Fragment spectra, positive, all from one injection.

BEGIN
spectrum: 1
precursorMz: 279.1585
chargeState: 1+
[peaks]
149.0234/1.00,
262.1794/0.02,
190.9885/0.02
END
Ion C16H23O4+, likely [M+H]+ of C16H22O4; structure open. Class: Benzene and substituted derivatives. Retention time: 1073 s.
Peaks:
- 149.0234 C8H5O3+
Possible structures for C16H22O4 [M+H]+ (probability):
- Diisobutyl phthalate, CC(C)COC(=O)c1ccccc1C(=O)OCC(C)C 29%
- Dibutyl phthalate, CCCCOC(=O)c1ccccc1C(=O)OCCCC 7%
- Octyl hydrogen phthalate, CCCCCCCCOC(=O)c1ccccc1C(=O)O 6%
- none of these 58%

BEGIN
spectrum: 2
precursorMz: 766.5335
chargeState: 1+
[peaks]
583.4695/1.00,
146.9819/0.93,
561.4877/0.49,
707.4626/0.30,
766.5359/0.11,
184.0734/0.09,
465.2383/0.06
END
Ion C41H78NNaO8P+, likely [M+Na]+ of C41H78NO8P; structure open. Class: Glycerophospholipids. Retention time: 1083 s.
Peaks:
- 766.5359 precursor
- 707.4626 C38H69NaO8P+ loss of C3H9N
- 561.4877 C36H65O4+
- 465.2383 C23H39NaO6P+
- 146.9819 C2H5NaO4P+

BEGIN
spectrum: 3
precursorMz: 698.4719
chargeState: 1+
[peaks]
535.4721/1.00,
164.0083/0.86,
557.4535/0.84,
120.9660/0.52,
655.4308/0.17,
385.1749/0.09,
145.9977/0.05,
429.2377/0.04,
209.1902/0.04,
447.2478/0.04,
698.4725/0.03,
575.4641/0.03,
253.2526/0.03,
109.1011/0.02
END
Ion C36H70NNaO8P+, likely [M+Na]+ of C36H70NO8P; structure open. Class: Glycerophospholipids. Retention time: 1088 s.
Peaks:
- 698.4725 precursor
- 655.4308 C34H65NaO8P+ loss of C2H5N
- 557.4535 C34H62NaO4+
- 535.4721 C34H63O4+
- 429.2377 C20H39NaO6P+
- 385.1749 C17H31NaO6P+
- 164.0083 C2H8NNaO4P+
- 145.9977 C2H6NNaO3P+

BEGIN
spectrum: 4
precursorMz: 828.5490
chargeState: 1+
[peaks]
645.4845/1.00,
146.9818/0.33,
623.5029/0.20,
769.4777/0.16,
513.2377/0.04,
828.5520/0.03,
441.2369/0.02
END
Ion C46H80NNaO8P+, likely [M+Na]+ of C46H80NO8P; structure open. Class: Glycerophospholipids. Retention time: 1104 s.
Peaks:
- 828.5520 precursor
- 769.4777 C43H71NaO8P+ loss of C3H9N
- 513.2377 C27H39NaO6P+
- 146.9818 C2H5NaO4P+

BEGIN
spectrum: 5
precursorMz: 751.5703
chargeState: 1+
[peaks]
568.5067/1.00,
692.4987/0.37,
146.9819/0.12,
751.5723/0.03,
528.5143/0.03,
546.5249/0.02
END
[M+Na]+ of SM 36:2;O2, C41H81N2O6P. Retention time: 1124 s.
Peaks:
- 751.5723 precursor
- 692.4987 C38H72NNaO6P+ loss of C3H9N
- 146.9819 C2H5NaO4P+

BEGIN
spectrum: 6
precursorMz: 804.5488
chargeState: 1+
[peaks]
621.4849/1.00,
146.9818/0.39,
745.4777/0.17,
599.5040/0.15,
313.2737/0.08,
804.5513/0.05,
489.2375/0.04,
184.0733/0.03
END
Ion C44H80NNaO8P+, likely [M+Na]+ of C44H80NO8P; structure open. Retention time: 1128 s.
Peaks:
- 804.5513 precursor
- 745.4777 C41H71NaO8P+ loss of C3H9N
- 599.5040 C39H67O4+
- 489.2375 C25H39NaO6P+
- 313.2737 C19H37O3+
- 146.9818 C2H5NaO4P+

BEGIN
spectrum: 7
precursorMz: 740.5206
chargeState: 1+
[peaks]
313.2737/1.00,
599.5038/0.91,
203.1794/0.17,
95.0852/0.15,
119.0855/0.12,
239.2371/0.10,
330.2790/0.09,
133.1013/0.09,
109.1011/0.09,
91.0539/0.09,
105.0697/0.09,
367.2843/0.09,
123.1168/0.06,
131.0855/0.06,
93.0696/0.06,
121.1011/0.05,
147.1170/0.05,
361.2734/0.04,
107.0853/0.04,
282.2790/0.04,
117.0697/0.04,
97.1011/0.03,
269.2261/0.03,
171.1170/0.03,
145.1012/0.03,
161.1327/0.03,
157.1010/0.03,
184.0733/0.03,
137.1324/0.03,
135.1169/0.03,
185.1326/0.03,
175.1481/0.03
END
Lipid: PE 36:4 (C41H74NO8P, [M+H]+). Only the total of carbons and double bonds is known. Retention time: 1154 s.
Peaks:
- 599.5038 C39H67O4+
- 367.2843 C22H39O4+
- 361.2734 C23H37O3+
- 330.2790 C22H36NO+
- 313.2737 C19H37O3+
- 239.2371 C16H31O+
- 203.1794 C15H23+
- 147.1170 C11H15+
- 133.1013 C10H13+
- 131.0855 C10H11+
- 123.1168 C9H15+
- 121.1011 C9H13+
- 119.0855 C9H11+
- 109.1011 C8H13+
- 105.0697 C8H9+
- 95.0852 C7H11+
- 93.0696 C7H9+
- 91.0539 C7H7+

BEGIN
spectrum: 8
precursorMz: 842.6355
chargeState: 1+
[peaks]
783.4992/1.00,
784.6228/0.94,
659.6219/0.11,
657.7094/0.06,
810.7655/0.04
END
Unknown. Retention time: 1164 s.

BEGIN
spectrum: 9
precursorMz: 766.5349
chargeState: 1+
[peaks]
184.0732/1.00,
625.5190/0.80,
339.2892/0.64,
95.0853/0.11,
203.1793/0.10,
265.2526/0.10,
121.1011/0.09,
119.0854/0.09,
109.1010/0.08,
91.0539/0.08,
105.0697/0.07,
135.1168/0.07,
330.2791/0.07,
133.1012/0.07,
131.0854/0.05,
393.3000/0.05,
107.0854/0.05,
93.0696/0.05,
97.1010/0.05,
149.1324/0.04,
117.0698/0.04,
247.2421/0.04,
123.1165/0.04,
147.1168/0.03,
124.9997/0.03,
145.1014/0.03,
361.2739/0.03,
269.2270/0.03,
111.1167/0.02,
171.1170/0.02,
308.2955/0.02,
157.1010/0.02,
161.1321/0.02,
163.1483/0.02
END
Ion formula C43H77NO8P+; adduct and structure open. Class: Glycerophospholipids. Retention time: 1167 s.
Peaks:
- 625.5190 C41H69O4+
- 393.3000 C24H41O4+
- 339.2892 C21H39O3+
- 330.2791 C22H36NO+
- 265.2526 C18H33O+
- 203.1793 C15H23+
- 184.0732 C5H15NO4P+
- 149.1324 C11H17+
- 135.1168 C10H15+
- 133.1012 C10H13+
- 131.0854 C10H11+
- 121.1011 C9H13+
- 119.0854 C9H11+
- 117.0698 C9H9+
- 109.1010 C8H13+
- 107.0854 C8H11+
- 105.0697 C8H9+
- 97.1010 C7H13+
- 95.0853 C7H11+
- 93.0696 C7H9+
- 91.0539 C7H7+

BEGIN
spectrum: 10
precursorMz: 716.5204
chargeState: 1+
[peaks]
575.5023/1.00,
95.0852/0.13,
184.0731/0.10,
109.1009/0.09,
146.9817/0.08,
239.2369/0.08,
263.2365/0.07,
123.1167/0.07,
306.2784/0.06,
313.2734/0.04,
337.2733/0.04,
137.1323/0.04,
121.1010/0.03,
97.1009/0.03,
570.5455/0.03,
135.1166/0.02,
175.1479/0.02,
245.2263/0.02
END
Ion formula C39H75NO8P+; adduct and structure open. Class: Glycerophospholipids. Retention time: 1172 s.
Peaks:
- 575.5023 C37H67O4+
- 337.2733 C21H37O3+
- 313.2734 C19H37O3+
- 306.2784 C20H36NO+
- 263.2365 C18H31O+
- 239.2369 C16H31O+
- 184.0731 C5H15NO4P+
- 123.1167 C9H15+
- 109.1009 C8H13+
- 95.0852 C7H11+

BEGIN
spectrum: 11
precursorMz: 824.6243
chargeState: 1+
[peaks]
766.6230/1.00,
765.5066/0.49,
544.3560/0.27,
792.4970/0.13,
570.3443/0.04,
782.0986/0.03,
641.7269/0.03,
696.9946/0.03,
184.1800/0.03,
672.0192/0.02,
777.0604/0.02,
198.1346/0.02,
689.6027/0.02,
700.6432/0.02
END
Unassigned. Retention time: 1189 s.

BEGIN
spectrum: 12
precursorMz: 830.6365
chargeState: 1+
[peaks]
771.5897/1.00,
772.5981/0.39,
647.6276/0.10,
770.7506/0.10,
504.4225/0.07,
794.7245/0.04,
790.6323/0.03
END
No confident match or formula. Retention time: 1206 s.

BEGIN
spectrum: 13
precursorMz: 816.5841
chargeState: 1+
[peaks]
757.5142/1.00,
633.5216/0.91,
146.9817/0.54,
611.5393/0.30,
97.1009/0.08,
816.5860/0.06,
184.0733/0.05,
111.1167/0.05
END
Ion C46H84NNaO7P+, likely [M+Na]+ of C46H84NO7P; structure open. Class: Glycerophospholipids. Retention time: 1215 s.
Peaks:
- 816.5860 precursor
- 757.5142 C43H75NaO7P+ loss of C3H9N
- 146.9817 C2H5NaO4P+
- 111.1167 C8H15+
- 97.1009 C7H13+

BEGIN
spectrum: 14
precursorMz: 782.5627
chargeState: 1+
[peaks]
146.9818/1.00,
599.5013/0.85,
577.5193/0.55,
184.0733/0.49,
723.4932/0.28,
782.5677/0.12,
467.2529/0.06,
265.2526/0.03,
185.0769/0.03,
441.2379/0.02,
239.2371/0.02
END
[M+Na]+ of PC 34:1, C42H82NO8P. Retention time: 1229 s.
Peaks:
- 782.5677 precursor
- 723.4932 C39H73NaO8P+ loss of C3H9N
- 577.5193 C37H69O4+
- 467.2529 C23H41NaO6P+
- 146.9818 C2H5NaO4P+

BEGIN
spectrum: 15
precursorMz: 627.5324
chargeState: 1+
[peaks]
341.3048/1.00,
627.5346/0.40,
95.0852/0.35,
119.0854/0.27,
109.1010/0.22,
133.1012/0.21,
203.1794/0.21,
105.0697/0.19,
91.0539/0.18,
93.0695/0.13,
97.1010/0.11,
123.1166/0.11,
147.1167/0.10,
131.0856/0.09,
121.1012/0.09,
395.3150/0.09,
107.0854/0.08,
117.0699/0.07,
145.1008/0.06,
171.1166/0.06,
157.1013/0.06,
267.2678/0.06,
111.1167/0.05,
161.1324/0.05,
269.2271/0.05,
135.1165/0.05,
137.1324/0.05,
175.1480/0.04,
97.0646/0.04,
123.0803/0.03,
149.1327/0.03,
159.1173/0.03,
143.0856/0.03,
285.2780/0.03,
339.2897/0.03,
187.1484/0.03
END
Ion C41H71O4+, likely [M+H-H2O]+ of C41H72O5; structure open. Retention time: 1273 s.
Peaks:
- 627.5346 precursor
- 395.3150 C24H43O4+
- 341.3048 C21H41O3+
- 269.2271 C20H29+
- 267.2678 C18H35O+
- 203.1794 C15H23+
- 175.1480 C13H19+
- 171.1166 C13H15+
- 161.1324 C12H17+
- 157.1013 C12H13+
- 147.1167 C11H15+
- 145.1008 C11H13+
- 137.1324 C10H17+
- 135.1165 C10H15+
- 133.1012 C10H13+
- 131.0856 C10H11+
- 123.1166 C9H15+
- 121.1012 C9H13+
- 119.0854 C9H11+
- 117.0699 C9H9+
- 111.1167 C8H15+
- 109.1010 C8H13+
- 107.0854 C8H11+
- 105.0697 C8H9+
- 97.1010 C7H13+
- 95.0852 C7H11+
- 93.0695 C7H9+
- 91.0539 C7H7+

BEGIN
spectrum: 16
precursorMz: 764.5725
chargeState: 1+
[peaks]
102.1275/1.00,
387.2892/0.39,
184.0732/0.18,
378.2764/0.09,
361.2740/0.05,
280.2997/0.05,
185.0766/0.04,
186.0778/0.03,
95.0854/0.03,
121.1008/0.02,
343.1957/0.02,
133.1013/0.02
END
Unknown. Retention time: 1277 s.

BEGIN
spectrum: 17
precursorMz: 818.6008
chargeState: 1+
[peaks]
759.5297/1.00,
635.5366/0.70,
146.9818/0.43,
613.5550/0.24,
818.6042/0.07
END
Ion C46H86NNaO7P+, likely [M+Na]+ of C46H86NO7P; structure open. Class: Glycerophospholipids. Retention time: 1310 s.
Peaks:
- 818.6042 precursor
- 759.5297 C43H77NaO7P+ loss of C3H9N
- 146.9818 C2H5NaO4P+

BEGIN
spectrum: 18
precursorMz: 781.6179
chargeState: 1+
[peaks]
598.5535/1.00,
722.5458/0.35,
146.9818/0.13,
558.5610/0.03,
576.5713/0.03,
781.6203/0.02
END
Ion C43H87N2NaO6P+, likely [M+Na]+ of C43H87N2O6P; structure open. Class: Sphingolipids. Retention time: 1327 s.
Peaks:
- 781.6203 precursor
- 722.5458 C40H78NNaO6P+ loss of C3H9N
- 146.9818 C2H5NaO4P+

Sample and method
Sample origin: Homo sapiens
Instrument: LTQ Velos ETD
Sample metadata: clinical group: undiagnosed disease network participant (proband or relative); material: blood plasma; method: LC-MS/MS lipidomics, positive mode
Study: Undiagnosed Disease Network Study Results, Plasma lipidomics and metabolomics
